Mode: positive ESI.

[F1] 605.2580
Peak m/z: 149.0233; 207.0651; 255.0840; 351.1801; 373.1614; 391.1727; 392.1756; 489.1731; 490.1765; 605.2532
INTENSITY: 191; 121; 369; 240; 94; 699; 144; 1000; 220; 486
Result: C29H42NaO12+; most likely C29H42O12 as [M+Na]+. No structure assigned. Eluted at 16.2 min.
Peaks: 149.0233: C8H5O3+; 207.0651: C11H11O4+; 255.0840: C10H16NaO6+; 351.1801: C19H27O6+; 373.1614: C19H26NaO6+; 391.1727: C19H28NaO7+; 489.1731: C23H30NaO10+ (C6H12O2 lost); 605.2532: C29H42NaO12+ (precursor)

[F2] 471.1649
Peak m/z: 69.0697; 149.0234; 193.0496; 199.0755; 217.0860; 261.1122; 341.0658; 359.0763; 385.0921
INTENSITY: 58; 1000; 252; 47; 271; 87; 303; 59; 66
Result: Precursor ion composition C25H27O9+; no structure assigned. Eluted at 17.2 min.
Peaks: 69.0697: C5H9+; 149.0234: C8H5O3+; 193.0496: C10H9O4+; 199.0755: C13H11O2+; 217.0860: C13H13O3+; 261.1122: C15H17O4+; 341.0658: C18H13O7+ (C7H14O2 lost); 359.0763: C18H15O8+ (C7H12O lost); 385.0921: C20H17O8+ (C5H10O lost)

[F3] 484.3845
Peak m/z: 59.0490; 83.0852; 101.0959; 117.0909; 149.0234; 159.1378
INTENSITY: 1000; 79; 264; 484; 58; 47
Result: C24H54NO8+; most likely C24H50O8 as [M+NH4]+. No structure assigned. Class: Organooxygen compounds. Eluted at 17.0 min.
Candidates for C24H50O8 [M+NH4]+, with the chance of each: CCCOC(C)COC(C)COC(C)COC(C)COC(C)COC(C)COC(C)CO (0.33); CC(O)COC(C)COC(C)COC(C)COC(C)COC(C)COC(C)COC(C)C (in silico) (0.13); something else (0.54)
Peaks: 59.0490: C3H7O+; 83.0852: C6H11+; 101.0959: C6H13O+; 117.0909: C6H13O2+; 159.1378: C9H19O2+

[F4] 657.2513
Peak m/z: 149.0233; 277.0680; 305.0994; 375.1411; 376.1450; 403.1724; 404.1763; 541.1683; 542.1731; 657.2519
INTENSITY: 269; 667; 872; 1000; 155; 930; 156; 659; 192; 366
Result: C32H42NaO13+; most likely C32H42O13 as [M+Na]+. No structure assigned. Eluted at 16.2 min.
Peaks: 149.0233: C8H5O3+; 277.0680: C12H14NaO6+; 305.0994: C14H18NaO6+; 375.1411: C18H24NaO7+; 403.1724: C20H28NaO7+; 541.1683: C26H30NaO11+ (C6H12O2 lost); 657.2519: C32H42NaO13+ (precursor)

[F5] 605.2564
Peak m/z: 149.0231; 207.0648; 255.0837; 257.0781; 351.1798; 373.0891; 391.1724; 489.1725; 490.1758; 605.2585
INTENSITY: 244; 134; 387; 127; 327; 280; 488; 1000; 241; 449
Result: C29H42NaO12+; most likely C29H42O12 as [M+Na]+. No structure assigned. Eluted at 16.3 min.
Peaks: 149.0231: C8H5O3+; 207.0648: C11H11O4+; 255.0837: C10H16NaO6+; 257.0781: C13H14NaO4+; 351.1798: C19H27O6+; 373.0891: C17H18NaO8+; 391.1724: C19H28NaO7+; 489.1725: C23H30NaO10+ (C6H12O2 lost); 605.2585: C29H42NaO12+ (precursor)

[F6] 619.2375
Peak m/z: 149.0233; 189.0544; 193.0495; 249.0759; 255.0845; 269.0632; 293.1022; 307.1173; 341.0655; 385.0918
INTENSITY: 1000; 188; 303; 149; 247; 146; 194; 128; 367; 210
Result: No confident match or formula. Eluted at 16.4 min.

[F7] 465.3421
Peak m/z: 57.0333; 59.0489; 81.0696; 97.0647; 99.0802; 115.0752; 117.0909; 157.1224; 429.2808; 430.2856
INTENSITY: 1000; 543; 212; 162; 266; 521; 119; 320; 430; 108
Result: C24H49O8+; most likely C24H48O8 as [M+H]+. No structure assigned. Class: Organooxygen compounds. Eluted at 16.8 min.
Candidates, with the chance of each: C=CCOCC(C)OCC(C)OCC(C)OCC(C)OCC(C)OCC(C)OCC(C)O as [M+H]+ (in silico) (0.12); PPG (8), CC(O)COC(C)COC(C)COC(C)COC(C)COC(C)COC(C)COC(C)CO as [M+H-H2O]+ (0.10); C=CCOCC(C)OCC(C)OCC(C)O as [2M+H]+ (0.04); 2-[2-(2-prop-2-enoxypropoxy)propoxy]propan-1-ol, C=CCOC(C)COC(C)COC(C)CO as [2M+H]+ (0.04); something else (0.70)
Peaks: 57.0333: C3H5O+; 59.0489: C3H7O+; 81.0696: C6H9+; 97.0647: C6H9O+; 99.0802: C6H11O+; 115.0752: C6H11O2+; 117.0909: C6H13O2+; 157.1224: C9H17O2+

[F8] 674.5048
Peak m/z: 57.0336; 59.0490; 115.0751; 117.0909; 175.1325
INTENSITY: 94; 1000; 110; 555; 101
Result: [M+NH4]+ of C33H68O12: PPG (11), CC(O)COC(C)COC(C)COC(C)COC(C)COC(C)COC(C)COC(C)COC(C)COC(C)COC(C)CO. Class: Organooxygen compounds. Eluted at 16.5 min.
Candidates for C33H68O12 [M+NH4]+, with the chance of each: PPG (11), CC(O)COC(C)COC(C)COC(C)COC(C)COC(C)COC(C)COC(C)COC(C)COC(C)COC(C)CO (0.94); something else (0.06)
Peaks: 57.0336: C3H5O+; 59.0490: C3H7O+; 115.0751: C6H11O2+; 117.0909: C6H13O2+; 175.1325: C9H19O3+

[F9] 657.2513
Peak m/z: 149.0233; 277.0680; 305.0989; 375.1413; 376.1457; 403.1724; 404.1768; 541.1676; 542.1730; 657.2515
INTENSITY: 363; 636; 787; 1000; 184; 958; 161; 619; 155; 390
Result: C32H42NaO13+; most likely C32H42O13 as [M+Na]+. No structure assigned. Eluted at 16.2 min.
Peaks: 149.0233: C8H5O3+; 277.0680: C12H14NaO6+; 305.0989: C14H18NaO6+; 375.1413: C18H24NaO7+; 403.1724: C20H28NaO7+; 541.1676: C26H30NaO11+ (C6H12O2 lost); 657.2515: C32H42NaO13+ (precursor)

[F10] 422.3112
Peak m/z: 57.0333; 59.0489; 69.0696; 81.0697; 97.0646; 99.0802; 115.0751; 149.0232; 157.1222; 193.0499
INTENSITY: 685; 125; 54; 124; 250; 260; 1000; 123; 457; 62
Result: C21H44NO7+; most likely C21H40O7 as [M+NH4]+. No structure assigned. Eluted at 16.0 min.
Peaks: 57.0333: C3H5O+; 59.0489: C3H7O+; 69.0696: C5H9+; 81.0697: C6H9+; 97.0646: C6H9O+; 99.0802: C6H11O+; 115.0751: C6H11O2+; 149.0232: C8H5O3+; 157.1222: C9H17O2+

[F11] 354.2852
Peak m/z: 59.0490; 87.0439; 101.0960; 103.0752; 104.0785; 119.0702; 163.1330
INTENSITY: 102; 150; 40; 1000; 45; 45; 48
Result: C17H40NO6+; most likely C17H36O6 as [M+NH4]+. No structure assigned. Class: Organooxygen compounds. Eluted at 16.9 min.
Candidates for C17H36O6 [M+NH4]+, with the chance of each: CCCCOCCOCCOCOCCOCCOCCCC (0.42); something else (0.58)
Peaks: 59.0490: C3H7O+; 87.0439: C4H7O2+; 101.0960: C6H13O+; 103.0752: C5H11O2+; 119.0702: C5H11O3+; 163.1330: C8H19O3+ (C9H21NO3 lost)

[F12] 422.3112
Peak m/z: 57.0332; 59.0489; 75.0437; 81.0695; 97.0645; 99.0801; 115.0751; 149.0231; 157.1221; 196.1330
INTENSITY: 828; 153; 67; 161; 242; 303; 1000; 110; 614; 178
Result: C21H44NO7+; most likely C21H40O7 as [M+NH4]+. No structure assigned. Eluted at 15.9 min.
Peaks: 57.0332: C3H5O+; 59.0489: C3H7O+; 75.0437: C3H7O2+; 81.0695: C6H9+; 97.0645: C6H9O+; 99.0801: C6H11O+; 115.0751: C6H11O2+; 149.0231: C8H5O3+; 157.1221: C9H17O2+; 196.1330: C11H18NO2+

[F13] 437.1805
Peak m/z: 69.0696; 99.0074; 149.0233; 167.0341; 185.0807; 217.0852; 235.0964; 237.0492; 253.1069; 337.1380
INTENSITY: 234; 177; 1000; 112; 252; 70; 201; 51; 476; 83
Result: The ion is C22H29O9+. Eluted at 15.8 min.
Candidates for C22H28O9 [M+H]+, with the chance of each: CC(C)(CO)COC(=O)c1ccc(C(=O)OCC(C)(C)COC(=O)C=CC(=O)O)cc1 (in silico) (0.13); something else (0.87)
Peaks: 69.0696: C5H9+; 99.0074: C4H3O3+; 149.0233: C8H5O3+; 167.0341: C8H7O4+; 185.0807: C9H13O4+; 217.0852: C13H13O3+; 235.0964: C13H15O4+; 253.1069: C13H17O5+ (C9H12O4 lost)

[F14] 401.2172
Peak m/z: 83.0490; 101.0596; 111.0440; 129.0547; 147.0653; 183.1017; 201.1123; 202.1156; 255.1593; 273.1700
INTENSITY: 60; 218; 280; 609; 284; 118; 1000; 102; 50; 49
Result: The ion is C20H33O8+. Class: Carboxylic acids and derivatives. Eluted at 16.6 min.
Peaks: 83.0490: C5H7O+; 101.0596: C5H9O2+; 111.0440: C6H7O2+; 129.0547: C6H9O3+; 147.0653: C6H11O4+; 183.1017: C10H15O3+; 201.1123: C10H17O4+; 255.1593: C14H23O4+ (C6H10O4 lost); 273.1700: C14H25O5+ (C6H8O3 lost)

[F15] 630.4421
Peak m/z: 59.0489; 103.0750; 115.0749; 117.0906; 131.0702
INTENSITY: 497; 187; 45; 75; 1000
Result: C30H64NO12+; most likely C30H60O12 as [M+NH4]+. No structure assigned. Eluted at 15.7 min.
Candidates for C30H60O12 [M+NH4]+, with the chance of each: CC(O)COC(C)COC(C)COC(C)COC(C)COC(C)COC(C)COC(C)COC(C)COC(C)C(=O)O (in silico) (0.11); CC(O)COC(C)COC(C)COC(C)COC(C)COC(C)COC(C)COC(C)COC(C)COCCC(=O)O (0.04); something else (0.85)
Peaks: 59.0489: C3H7O+; 103.0750: C5H11O2+; 115.0749: C6H11O2+; 117.0906: C6H13O2+; 131.0702: C6H11O3+

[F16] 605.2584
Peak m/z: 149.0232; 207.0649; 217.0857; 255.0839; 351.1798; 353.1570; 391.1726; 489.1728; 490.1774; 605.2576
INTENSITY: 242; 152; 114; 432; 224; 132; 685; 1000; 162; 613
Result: C29H42NaO12+; most likely C29H42O12 as [M+Na]+. No structure assigned. Eluted at 16.1 min.
Peaks: 149.0232: C8H5O3+; 207.0649: C11H11O4+; 217.0857: C13H13O3+; 255.0839: C10H16NaO6+; 351.1798: C19H27O6+; 353.1570: C16H26NaO7+; 391.1726: C19H28NaO7+; 489.1728: C23H30NaO10+ (C6H12O2 lost); 605.2576: C29H42NaO12+ (precursor)

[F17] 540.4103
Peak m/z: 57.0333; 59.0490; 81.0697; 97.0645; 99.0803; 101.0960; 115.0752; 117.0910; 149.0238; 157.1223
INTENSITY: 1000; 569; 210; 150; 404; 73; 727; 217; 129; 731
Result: C27H58NO9+; most likely C27H54O9 as [M+NH4]+. No structure assigned. Class: Organooxygen compounds. Eluted at 17.6 min.
Candidates for C27H54O9 [M+NH4]+, with the chance of each: C=CCOCC(C)OCC(C)OCC(C)OCC(C)OCC(C)OCC(C)OCC(C)OCC(C)O (in silico) (0.19); C=CCOC(C)COC(C)COC(C)COC(C)COC(C)COC(C)COC(C)COC(C)CO (in silico) (0.03); something else (0.78)
Peaks: 57.0333: C3H5O+; 59.0490: C3H7O+; 81.0697: C6H9+; 97.0645: C6H9O+; 99.0803: C6H11O+; 101.0960: C6H13O+; 115.0752: C6H11O2+; 117.0910: C6H13O2+; 149.0238: C8H5O3+; 157.1223: C9H17O2+

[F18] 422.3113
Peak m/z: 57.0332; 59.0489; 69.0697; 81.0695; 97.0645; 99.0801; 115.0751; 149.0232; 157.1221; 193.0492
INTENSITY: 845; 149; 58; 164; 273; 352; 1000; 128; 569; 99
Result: C21H44NO7+; most likely C21H40O7 as [M+NH4]+. No structure assigned. Eluted at 16.0 min.
Peaks: 57.0332: C3H5O+; 59.0489: C3H7O+; 69.0697: C5H9+; 81.0695: C6H9+; 97.0645: C6H9O+; 99.0801: C6H11O+; 115.0751: C6H11O2+; 149.0232: C8H5O3+; 157.1221: C9H17O2+

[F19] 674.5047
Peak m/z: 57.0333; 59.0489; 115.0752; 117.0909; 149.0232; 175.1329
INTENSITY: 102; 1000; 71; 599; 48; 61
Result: [M+NH4]+ of C33H68O12: PPG (11), CC(O)COC(C)COC(C)COC(C)COC(C)COC(C)COC(C)COC(C)COC(C)COC(C)COC(C)CO. Class: Organooxygen compounds. Eluted at 16.5 min.
Candidates for C33H68O12 [M+NH4]+, with the chance of each: PPG (11), CC(O)COC(C)COC(C)COC(C)COC(C)COC(C)COC(C)COC(C)COC(C)COC(C)COC(C)CO (0.94); something else (0.06)
Peaks: 57.0333: C3H5O+; 59.0489: C3H7O+; 115.0752: C6H11O2+; 117.0909: C6H13O2+; 149.0232: C8H5O3+; 175.1329: C9H19O3+

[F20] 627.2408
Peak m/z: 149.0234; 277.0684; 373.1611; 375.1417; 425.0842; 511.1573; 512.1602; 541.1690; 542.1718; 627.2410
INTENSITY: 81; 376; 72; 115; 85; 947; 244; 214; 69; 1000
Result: C31H40NaO12+; most likely C31H40O12 as [M+Na]+. No structure assigned. Eluted at 16.6 min.
Peaks: 149.0234: C8H5O3+; 277.0684: C12H14NaO6+; 373.1611: C19H26NaO6+; 375.1417: C18H24NaO7+; 425.0842: C20H18NaO9+; 511.1573: C25H28NaO10+ (C6H12O2 lost); 627.2410: C31H40NaO12+ (precursor)

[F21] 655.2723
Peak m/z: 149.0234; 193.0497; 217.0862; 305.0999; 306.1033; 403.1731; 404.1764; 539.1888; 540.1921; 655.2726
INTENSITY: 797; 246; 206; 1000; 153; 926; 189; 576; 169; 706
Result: C33H44NaO12+; most likely C33H44O12 as [M+Na]+. No structure assigned. Eluted at 18.0 min.
Peaks: 149.0234: C8H5O3+; 193.0497: C10H9O4+; 217.0862: C13H13O3+; 305.0999: C14H18NaO6+; 403.1731: C20H28NaO7+; 539.1888: C27H32NaO10+ (C6H12O2 lost); 655.2726: C33H44NaO12+ (precursor)

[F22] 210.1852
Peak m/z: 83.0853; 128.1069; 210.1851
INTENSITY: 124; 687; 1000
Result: The ion is C13H24NO+. Eluted at 16.2 min.
Candidates for C13H23NO [M+H]+, with the chance of each: N,N-dicyclohexylformamide, O=CN(C1CCCCC1)C1CCCCC1 (0.22); N-cyclohexylcyclohexanecarboxamide, O=C(NC1CCCCC1)C1CCCCC1 (0.05); something else (0.73)
Peaks: 83.0853: C6H11+ (C7H13NO lost); 128.1069: C7H14NO+ (C6H10 lost); 210.1851: C13H24NO+ (precursor)

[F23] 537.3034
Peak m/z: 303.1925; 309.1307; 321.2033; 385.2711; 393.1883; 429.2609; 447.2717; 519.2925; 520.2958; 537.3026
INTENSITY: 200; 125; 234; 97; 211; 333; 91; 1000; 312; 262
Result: C27H46NaO9+; most likely C27H46O9 as [M+Na]+. No structure assigned. Eluted at 16.4 min.
Peaks: 303.1925: C17H28NaO3+; 309.1307: C14H22NaO6+; 321.2033: C17H30NaO4+; 385.2711: C23H38NaO3+ (C4H8O6 lost); 393.1883: C19H30NaO7+ (C8H16O2 lost); 429.2609: C24H38NaO5+ (C3H8O4 lost); 447.2717: C24H40NaO6+ (C3H6O3 lost); 519.2925: C27H44NaO8+ (H2O lost); 537.3026: C27H46NaO9+ (precursor)

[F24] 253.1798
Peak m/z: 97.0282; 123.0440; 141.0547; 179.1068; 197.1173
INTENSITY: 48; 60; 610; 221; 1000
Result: C15H25O3+; most likely C15H24O3 as [M+H]+. No structure assigned. Eluted at 17.0 min.
Candidates for C15H24O3 [M+H]+, with the chance of each: 5,7-ditert-butyl-8-oxabicyclo[3.2.1]octane-3,6-dione, CC(C)(C)C1C(=O)C2(C(C)(C)C)CC(=O)CC1O2 (0.09); CC(C)(C)CC(=O)C=CC=CC(=O)OC(C)(C)C (in silico) (0.04); something else (0.87)
Peaks: 97.0282: C5H5O2+ (C10H20O lost); 123.0440: C7H7O2+ (C8H18O lost); 141.0547: C7H9O3+ (C8H16 lost); 179.1068: C11H15O2+ (C4H10O lost); 197.1173: C11H17O3+ (C4H8 lost)

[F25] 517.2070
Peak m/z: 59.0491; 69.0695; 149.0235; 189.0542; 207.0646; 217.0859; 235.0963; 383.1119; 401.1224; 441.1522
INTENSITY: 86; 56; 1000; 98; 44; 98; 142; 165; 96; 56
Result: Tentative composition C27H33O10+. Eluted at 16.9 min.
Peaks: 59.0491: C3H7O+; 69.0695: C5H9+; 149.0235: C8H5O3+; 189.0542: C11H9O3+; 207.0646: C11H11O4+; 217.0859: C13H13O3+; 235.0963: C13H15O4+; 383.1119: C21H19O7+ (C6H14O3 lost); 401.1224: C21H21O8+ (C6H12O2 lost)

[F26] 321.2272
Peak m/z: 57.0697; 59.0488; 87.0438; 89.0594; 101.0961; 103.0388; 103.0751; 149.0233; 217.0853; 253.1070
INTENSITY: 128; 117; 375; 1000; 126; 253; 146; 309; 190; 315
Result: C16H33O6+; most likely C16H32O6 as [M+H]+. No structure assigned. Class: Carboxylic acids and derivatives. Eluted at 16.8 min.
Candidates for C16H32O6 [M+H]+, with the chance of each: 2-(2-butoxyethoxy)ethyl 2-(2-butoxyethoxy)acetate, CCCCOCCOCCOC(=O)COCCOCCCC (0.12); CCCCOCCOCCOCC(=O)OCCOCCCC (in silico) (0.08); something else (0.80)
Peaks: 57.0697: C4H9+; 59.0488: C3H7O+; 87.0438: C4H7O2+; 89.0594: C4H9O2+; 101.0961: C6H13O+; 103.0388: C4H7O3+; 103.0751: C5H11O2+

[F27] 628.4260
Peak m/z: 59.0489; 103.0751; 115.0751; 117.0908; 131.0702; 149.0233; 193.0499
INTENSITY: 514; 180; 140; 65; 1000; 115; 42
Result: C30H62NO12+; most likely C30H58O12 as [M+NH4]+. No structure assigned. Eluted at 16.1 min.
Peaks: 59.0489: C3H7O+; 103.0751: C5H11O2+; 115.0751: C6H11O2+; 117.0908: C6H13O2+; 131.0702: C6H11O3+; 149.0233: C8H5O3+; 193.0499: C10H9O4+

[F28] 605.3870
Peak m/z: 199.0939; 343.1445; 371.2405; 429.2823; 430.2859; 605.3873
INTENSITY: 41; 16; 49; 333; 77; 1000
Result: No annotation. Eluted at 18.1 min.

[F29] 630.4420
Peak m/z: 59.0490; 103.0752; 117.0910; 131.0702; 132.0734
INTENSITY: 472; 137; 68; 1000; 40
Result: C30H64NO12+; most likely C30H60O12 as [M+NH4]+. No structure assigned. Eluted at 15.6 min.
Candidates for C30H60O12 [M+NH4]+, with the chance of each: CC(O)COC(C)COC(C)COC(C)COC(C)COC(C)COC(C)COC(C)COC(C)COC(C)C(=O)O (in silico) (0.11); CC(O)COC(C)COC(C)COC(C)COC(C)COC(C)COC(C)COC(C)COC(C)COCCC(=O)O (0.04); something else (0.85)
Peaks: 59.0490: C3H7O+; 103.0752: C5H11O2+; 117.0910: C6H13O2+; 131.0702: C6H11O3+

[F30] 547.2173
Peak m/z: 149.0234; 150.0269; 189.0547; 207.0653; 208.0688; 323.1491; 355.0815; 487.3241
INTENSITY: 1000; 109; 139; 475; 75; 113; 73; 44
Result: C28H35O11+; most likely C28H34O11 as [M+H]+. No structure assigned. This ion alone may not settle the call. Eluted at 15.9 min.
Peaks: 149.0234: C8H5O3+; 189.0547: C11H9O3+; 207.0653: C11H11O4+; 323.1491: C17H23O6+; 355.0815: C19H15O7+ (C9H20O4 lost)

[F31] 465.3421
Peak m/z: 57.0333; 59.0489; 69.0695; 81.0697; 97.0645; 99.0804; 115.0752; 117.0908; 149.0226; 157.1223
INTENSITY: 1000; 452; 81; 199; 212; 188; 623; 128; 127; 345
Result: The ion is C24H49O8+. Class: Organooxygen compounds. Eluted at 17.1 min.
Peaks: 57.0333: C3H5O+; 59.0489: C3H7O+; 69.0695: C5H9+; 81.0697: C6H9+; 97.0645: C6H9O+; 99.0804: C6H11O+; 115.0752: C6H11O2+; 117.0908: C6H13O2+; 149.0226: C8H5O3+; 157.1223: C9H17O2+

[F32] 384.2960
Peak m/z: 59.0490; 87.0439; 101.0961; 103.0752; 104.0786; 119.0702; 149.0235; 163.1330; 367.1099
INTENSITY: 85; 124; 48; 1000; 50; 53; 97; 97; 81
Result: C18H42NO7+; most likely C18H38O7 as [M+NH4]+. No structure assigned. Class: Organooxygen compounds. Eluted at 17.2 min.
Candidates for C18H38O7 [M+NH4]+, with the chance of each: CCCCOCCOCCOCOCOCCOCCOCCCC (in silico) (0.21); something else (0.79)
Peaks: 59.0490: C3H7O+; 87.0439: C4H7O2+; 101.0961: C6H13O+; 103.0752: C5H11O2+; 119.0702: C5H11O3+; 163.1330: C8H19O3+

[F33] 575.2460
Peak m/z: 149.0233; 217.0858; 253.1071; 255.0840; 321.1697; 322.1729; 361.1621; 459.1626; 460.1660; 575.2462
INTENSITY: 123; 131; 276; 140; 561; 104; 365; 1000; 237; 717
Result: C28H40NaO11+; most likely C28H40O11 as [M+Na]+. No structure assigned. Eluted at 17.0 min.
Peaks: 149.0233: C8H5O3+; 217.0858: C13H13O3+; 253.1071: C13H17O5+; 255.0840: C10H16NaO6+; 321.1697: C18H25O5+; 361.1621: C18H26NaO6+; 459.1626: C22H28NaO9+ (C6H12O2 lost); 575.2462: C28H40NaO11+ (precursor)

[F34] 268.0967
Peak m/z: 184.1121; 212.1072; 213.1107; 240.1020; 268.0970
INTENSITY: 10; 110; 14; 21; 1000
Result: The ion is C16H14NO3+. Class: Coumarins and derivatives. Eluted at 15.6 min.
Candidates for C16H15NO4 [M+H-H2O]+, with the chance of each: Coumarin 343, O=C(O)c1cc2cc3c4c(c2oc1=O)CCCN4CCC3 (0.30); something else (0.70)
Peaks: 184.1121: C13H14N+ (C3O3 lost); 212.1072: C14H14NO+ (C2O2 lost); 240.1020: C15H14NO2+ (CO lost); 268.0970: C16H14NO3+ (precursor)

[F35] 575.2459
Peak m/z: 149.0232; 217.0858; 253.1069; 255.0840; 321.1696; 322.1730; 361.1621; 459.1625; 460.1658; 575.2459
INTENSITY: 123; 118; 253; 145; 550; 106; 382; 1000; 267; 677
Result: C28H40NaO11+; most likely C28H40O11 as [M+Na]+. No structure assigned. Eluted at 17.0 min.
Peaks: 149.0232: C8H5O3+; 217.0858: C13H13O3+; 253.1069: C13H17O5+; 255.0840: C10H16NaO6+; 321.1696: C18H25O5+; 361.1621: C18H26NaO6+; 459.1625: C22H28NaO9+ (C6H12O2 lost); 575.2459: C28H40NaO11+ (precursor)

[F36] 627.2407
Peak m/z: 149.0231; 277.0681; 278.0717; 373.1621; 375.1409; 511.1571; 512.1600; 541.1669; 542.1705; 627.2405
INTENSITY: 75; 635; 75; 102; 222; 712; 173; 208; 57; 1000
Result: C31H40NaO12+; most likely C31H40O12 as [M+Na]+. No structure assigned. Eluted at 16.7 min.
Peaks: 149.0231: C8H5O3+; 277.0681: C12H14NaO6+; 373.1621: C19H26NaO6+; 375.1409: C18H24NaO7+; 511.1571: C25H28NaO10+ (C6H12O2 lost); 541.1669: C26H30NaO11+ (C5H10O lost); 627.2405: C31H40NaO12+ (precursor)

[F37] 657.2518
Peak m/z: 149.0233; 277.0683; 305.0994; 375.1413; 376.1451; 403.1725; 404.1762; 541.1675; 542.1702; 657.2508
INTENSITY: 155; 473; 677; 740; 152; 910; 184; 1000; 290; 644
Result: C32H42NaO13+; most likely C32H42O13 as [M+Na]+. No structure assigned. Eluted at 16.0 min.
Peaks: 149.0233: C8H5O3+; 277.0683: C12H14NaO6+; 305.0994: C14H18NaO6+; 375.1413: C18H24NaO7+; 403.1725: C20H28NaO7+; 541.1675: C26H30NaO11+ (C6H12O2 lost); 657.2508: C32H42NaO13+ (precursor)

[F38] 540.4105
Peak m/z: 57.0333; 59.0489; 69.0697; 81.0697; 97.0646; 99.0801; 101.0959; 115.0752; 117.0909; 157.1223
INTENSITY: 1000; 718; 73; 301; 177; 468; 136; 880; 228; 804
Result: C27H58NO9+; most likely C27H54O9 as [M+NH4]+. No structure assigned. Class: Organooxygen compounds. Eluted at 17.7 min.
Candidates for C27H54O9 [M+NH4]+, with the chance of each: C=CCOCC(C)OCC(C)OCC(C)OCC(C)OCC(C)OCC(C)OCC(C)OCC(C)O (in silico) (0.19); C=CCOC(C)COC(C)COC(C)COC(C)COC(C)COC(C)COC(C)COC(C)CO (in silico) (0.03); something else (0.78)
Peaks: 57.0333: C3H5O+; 59.0489: C3H7O+; 69.0697: C5H9+; 81.0697: C6H9+; 97.0646: C6H9O+; 99.0801: C6H11O+; 101.0959: C6H13O+; 115.0752: C6H11O2+; 117.0909: C6H13O2+; 157.1223: C9H17O2+

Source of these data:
Source given for the study: environmental samples
Mass spectrometer: Q Exactive
Preparation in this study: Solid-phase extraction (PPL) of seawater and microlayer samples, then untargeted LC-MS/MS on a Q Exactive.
Sample metadata: extract: solid-phase extraction (PPL); material: filter; setting: seaspray mesocosm
Project: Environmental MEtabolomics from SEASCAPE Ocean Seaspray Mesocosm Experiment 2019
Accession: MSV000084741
